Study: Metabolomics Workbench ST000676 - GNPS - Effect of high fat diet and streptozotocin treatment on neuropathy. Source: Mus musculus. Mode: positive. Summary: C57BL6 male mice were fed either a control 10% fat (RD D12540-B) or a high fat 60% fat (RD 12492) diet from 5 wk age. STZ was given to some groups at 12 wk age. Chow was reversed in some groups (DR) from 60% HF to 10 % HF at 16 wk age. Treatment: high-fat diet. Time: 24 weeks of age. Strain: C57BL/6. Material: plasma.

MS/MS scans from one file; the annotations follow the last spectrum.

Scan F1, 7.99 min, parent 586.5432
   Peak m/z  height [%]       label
    264.269           6  C18H34N+
    313.277          48 C22H35N+•
    369.357           4
    551.502         100 C35H67O4+ (loss of H2O + NH3)
    569.510          14
    586.547          37 C35H72NO5+ (precursor)
Scan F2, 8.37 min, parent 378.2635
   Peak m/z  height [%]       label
     55.055           4     C4H7+
     83.086          14    C6H11+
    100.112         100   C6H14N+
    115.046           2
    149.026          16
    298.972           4
    343.163          18
    343.228           8 C22H31O3+ (loss of H2O + NH3)
    360.253           8 C22H34NO3+ (loss of H2O)
    361.215           8
Scan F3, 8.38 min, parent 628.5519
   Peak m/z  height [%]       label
    109.103           1
    127.113           1
    155.139           1
    177.108           1
    183.176           3
    259.129           6
    260.130           2
    302.136           2
    309.278           1 C20H37O2+
    311.249           1
    327.243           1
    327.301           1
    350.344           6 C23H44NO+
    355.283          11 C21H39O4+
    355.315           2
    383.311          23
    383.345           1
    411.345          22 C25H47O4+
    411.371           5
    439.375          13 C27H51O4+
    467.406          24
    495.440           8 C31H59O4+
    523.459           5
    523.486           2
    611.376           2
    611.446           2
    611.532           2
    626.478           2
    628.544         100 C37H74NO6+ (precursor)
Scan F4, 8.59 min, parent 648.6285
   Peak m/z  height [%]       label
    252.268           3
    262.252           2
    264.268          31  C18H34N+
    282.282           5
    600.609           3
    612.608          10 C42H78NO+ (loss of 2 H2O)
    630.617         100 C42H80NO2+ (loss of H2O)
    648.627          35 C42H82NO3+ (precursor)
Scan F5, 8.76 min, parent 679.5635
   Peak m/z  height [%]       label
    147.117           2
    243.212           3
    293.212          19 C18H29O3+
    311.223          14 C18H31O4+
    369.351         100   C27H45+
    370.350           2
    581.549           9
    619.179           6
    661.625           3
    662.457           5
    679.565          42 C45H75O4+ (precursor)
Scan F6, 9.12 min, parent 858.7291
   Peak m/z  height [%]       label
    184.073          10 C5H15NO4P+
    763.515           3
    775.546           1
    793.559           2
    798.470           1
    799.519           1
    823.597           1
    841.673           1
    855.981           1
    858.730         100 C50H101NO7P+ (precursor)
Scan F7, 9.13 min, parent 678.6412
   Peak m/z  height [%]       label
    133.087           3
    189.157           3
    263.236           6  C18H31O+
    291.232           3
    337.272          47 C21H37O3+
    339.293          11 C24H37N+•
    369.345           3
    559.188           3
    580.532          36 C36H70NO4+ (loss of C7H14)
    618.182          37
    618.220           7
    643.600         100 C43H79O3+ (loss of H2O + NH3)
    660.636           5
    660.664          22
    660.720           4
    661.411           3
    661.443           6
    661.471           3
    661.616          86 C43H81O4+ (loss of NH3)
    661.677           3
    678.644          67 C43H84NO4+ (precursor)
Scan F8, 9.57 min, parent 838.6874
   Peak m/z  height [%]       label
    184.070           2
    287.232           1
    339.283           1
    493.427           4
    517.422           9 C33H57O4+
    519.432           1
    519.450           2
    521.258           1
    539.394           1
    541.425           2 C35H57O4+
    559.525           1   C41H67+
    565.488           1
    569.446           1
    571.468           3
    573.492           2
    597.486           1 C39H65O4+
    599.505           2 C39H67O4+
    623.507           3 C41H67O4+
    625.488           1
    625.506           1
    625.524           1
    744.473           1
    761.498          17
    773.544          13
    779.596           1
    780.551           3
    791.549          10
    803.593           1
    803.663           1
    820.539           1
    820.608           1
    820.755           5
    821.568           1
    821.627           1
    821.664           4 C53H89O6+ (loss of NH3)
    838.682         100 C53H92NO6+ (precursor)
Scan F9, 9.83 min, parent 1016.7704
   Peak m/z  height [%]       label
    203.178           1
    269.226           1
    311.235           1
    385.273           2 C25H37O3+
    669.489           1
    671.503          19 C45H67O4+
    673.519           1
    695.502          10 C47H67O4+
    697.518           1
    948.713           1 C62H94NO6+ (loss of C5H8)
    999.744           3 C67H99O6+ (loss of NH3)
   1013.525           1
   1016.770         100 C67H102NO6+ (precursor)
Scan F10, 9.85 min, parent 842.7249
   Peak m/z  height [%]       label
    261.222           1  C18H29O+
    311.258           1
    337.274           1 C21H37O3+
    543.439           3 C35H59O4+
    545.453          12 C35H61O4+
    547.469          15 C35H63O4+
    549.489           2 C35H65O4+
    569.455           3 C37H61O4+
    571.471           7 C37H63O4+
    573.486           5 C37H65O4+
    575.502           3 C37H67O4+
    597.486           7 C39H65O4+
    599.497           6
    601.518           5 C39H69O4+
    807.691           2 C53H91O5+ (loss of H2O + NH3)
    825.688          11
    842.721         100 C53H96NO6+ (precursor)
Scan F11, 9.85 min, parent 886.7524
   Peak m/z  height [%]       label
    573.488           2
    575.502          56 C37H67O4+
    577.517           8 C37H69O4+
    599.503           2
    601.512           2
    613.486           3 C39H65O5+
    627.531           2
    804.545           2
    869.721          13 C55H97O7+ (loss of NH3)
    886.740         100 C55H100NO7+ (precursor)
Scan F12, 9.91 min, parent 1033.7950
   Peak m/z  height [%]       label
     59.062           7
    184.072          15
    948.698           4
    948.731           7
    973.727         100 C65H97O6+ (loss of C2H8N2)
    975.733          84 C64H97NO6+•
   1000.809           4
Scan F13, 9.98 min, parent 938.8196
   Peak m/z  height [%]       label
     88.112          10
    337.275           2
    339.289           7 C21H39O3+
    577.518           6 C37H69O4+
    601.522           3
    603.535           6 C39H71O4+
    617.518          16 C39H69O5+
    623.504          36 C41H67O4+
    625.517         100 C41H69O4+
    627.535          17 C41H71O4+
    639.508           3
    899.700           2
    921.752          19
Scan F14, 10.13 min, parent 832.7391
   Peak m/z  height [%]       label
    184.071           2
    313.263           1
    339.281           1
    369.346           1
    533.447           3 C33H59NO4+•
    533.470           1
    535.473          10 C34H63O4+
    537.481           3
    545.432           1
    547.468           5
    549.472           1
    549.502           1
    550.569           1
    559.472           9 C36H63O4+
    561.488          11 C36H65O4+
    563.489           2 C35H65NO4+•
    563.513           1
    573.489           9 C37H65O4+
    575.501          11 C37H67O4+
    577.522           3 C37H69O4+
    587.500           3 C38H67O4+
    589.518           2 C38H69O4+
    601.507           1
    603.531           3 C39H71O4+
    649.518           3
    773.504           3
    797.685           1
    814.786           3
    815.700           3
    815.748           1
    815.854           3
    832.736         100 C52H98NO6+ (precursor)
Scan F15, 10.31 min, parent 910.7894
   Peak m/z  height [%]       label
    203.179           1
    264.269           1
    269.228           1   C20H29+
    287.236           2  C20H31O+
    325.272           1
    337.273           1
    339.290           1 C21H39O3+
    563.505           1 C36H67O4+
    575.499           2
    577.519           2 C37H69O4+
    587.503           1 C38H67O4+
    589.519          24 C38H69O4+
    591.529           1
    601.518           4 C39H69O4+
    603.531           1
    605.600           1
    606.618           7 C40H80NO2+
    611.502           6 C40H67O4+
    612.606           1
    613.514           4
    623.499           3 C41H67O4+
    624.629           1
    625.515           5 C41H69O4+
    637.520           3 C42H69O4+
    651.538           1
    875.753           1
    892.844          10
    893.757          11 C58H101O6+ (loss of NH3)
    903.736           1
    910.786         100 C58H104NO6+ (precursor)
Scan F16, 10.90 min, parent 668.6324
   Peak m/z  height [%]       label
    123.118           2
    125.132           2
    135.116           4
    137.131           3
    149.132           5   C11H17+
    151.149           4
    163.148           4
    165.163           4
    177.162           3
    179.179           3
    189.164           3
    191.180           4   C14H23+
    203.180           3
    205.195           5   C15H25+
    207.210           3
    217.194           2
    219.210           6   C16H27+
    221.225           3
    231.211           2
    233.226           2
    245.226          13   C18H29+
    259.242           4
    261.256           4   C19H33+
    263.237          14  C18H31O+
    273.255           2
    275.274           4
    279.233           2
    281.246          15 C18H33O2+
    287.274           2
    289.288           2
    315.307           4
    369.350           8   C27H45+
    370.355          20
    371.367         100   C27H47+
    651.607          47 C45H79O2+ (loss of NH3)
    668.632          77 C45H82NO2+ (precursor)
Scan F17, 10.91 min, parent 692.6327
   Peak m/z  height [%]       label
    161.132           2
    369.352         100   C27H45+
    370.356          11
    371.359           7
    413.266           2
    414.270           3
    675.610           2
    692.632          34 C47H82NO2+ (precursor)
Scan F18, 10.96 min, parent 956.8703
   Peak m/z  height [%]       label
    577.523           1
    599.504           5 C39H67O4+
    601.519           7 C39H69O4+
    603.535           2 C39H71O4+
    605.552           2 C39H73O4+
    627.540           4
    629.552           5 C41H73O4+
    631.567           5 C41H75O4+
    633.578           4 C41H77O4+
    655.563           3 C43H75O4+
    656.576           1
    657.580          13 C43H77O4+
    659.597          15 C43H79O4+
    661.618           1
    683.586           1
    871.751           2
    871.783           4
    874.768           2
    898.816           1 C58H108NO5+ (loss of C3H6O)
    912.767           1
    921.810           1
    921.843           1
    939.835           8 C61H111O6+ (loss of NH3)
    956.862         100 C61H114NO6+ (precursor)
Scan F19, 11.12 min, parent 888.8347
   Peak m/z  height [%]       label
    561.512           1
    565.543           2
    565.567           1
    573.486           2
    575.492           1
    587.543          10 C39H71O3+
    589.552          15 C39H73O3+
    591.569          20 C39H75O3+
    593.584          25 C39H77O3+
    601.520           8
    603.536           1
    615.568           7 C41H75O3+
    617.587           2 C41H77O3+
    619.601           1
    787.608           1
    871.813          12 C57H107O5+ (loss of NH3)
    871.913           1
    888.823         100

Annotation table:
F1 (586.5432): The ion is C35H72NO5+. Class: Glycerolipids.
F2 (378.2635): Best ion formula, uncertain: C22H36NO4+. Class: Benzene and substituted derivatives.
F3 (628.5519): Precursor ion composition C37H74NO6+; no structure assigned.
F4 (648.6285): Ion C42H82NO3+, likely [M+H]+ of C42H81NO3; structure open.
F5 (679.5635): The ion is C45H75O4+.
F6 (858.7291): ether phosphatidylcholine; PC O-42:1; C50H100NO7P; [M+H]+. Only the total of carbons and double bonds is known.
F7 (678.6412): The ion is C43H84NO4+. (p = 0.99)
F8 (838.6874): The ion is best explained as C53H92NO6+.
F9 (1016.7704): Ion C67H102NO6+, likely [M+NH4]+ of C67H98O6; structure open. (p = 0.99)
F10 (842.7249): The ion is C53H96NO6+.
F11 (886.7524): Best ion formula, uncertain: C55H100NO7+.
F12 (1033.7950): The ion is C67H105N2O6+. This ion alone may not settle the call.
F13 (938.8196): Ion C60H108NO6+, likely [M+NH4]+ of C60H104O6; structure open. Class: Glycerolipids.
F14 (832.7391): The ion is C52H98NO6+. (p = 1.00)
F15 (910.7894): The ion is C58H104NO6+. Class: Glycerolipids.
F16 (668.6324): Ion C45H82NO2+, likely [M+NH4]+ of C45H78O2; structure open. Class: Steroids and steroid derivatives. (p = 0.95).
Candidates for C45H78O2 [M+NH4]+, with the chance of each: 0.43 CCCCCC=CCC=CCCCCCCCC(=O)OC1CCC2(C)C(CCC3C2CCC2(C)C(C(C)CCCC(C)C)CCC32)C1; 0.11 CCCCCC=CCC=CCCCCCCCC(=O)OCC(C)CCCC(C)C1CCC2C3CCC4CCCCC4(C)C3CCC12C; 0.03 CCCCCC=CCC=CCCCCCCCC(=O)OC1CCCC2CCC3C4CCC(C(C)CCCC(C)C)C4(C)CCC3C21C; 0.03 CCC=CCCC=CCCCCCCCCCC(=O)OC1CCC2C(CCC3C2CCC2C(C(C)CCC(CC)C(C)C)CCC23)C1; 0.40 other
F17 (692.6327): Lipid: CE 20:3 (C47H78O2, [M+NH4]+).
F18 (956.8703): The ion is C61H114NO6+. Class: Glycerolipids. (p = 1.00)
F19 (888.8347): Best ion formula, uncertain: C57H110NO5+.
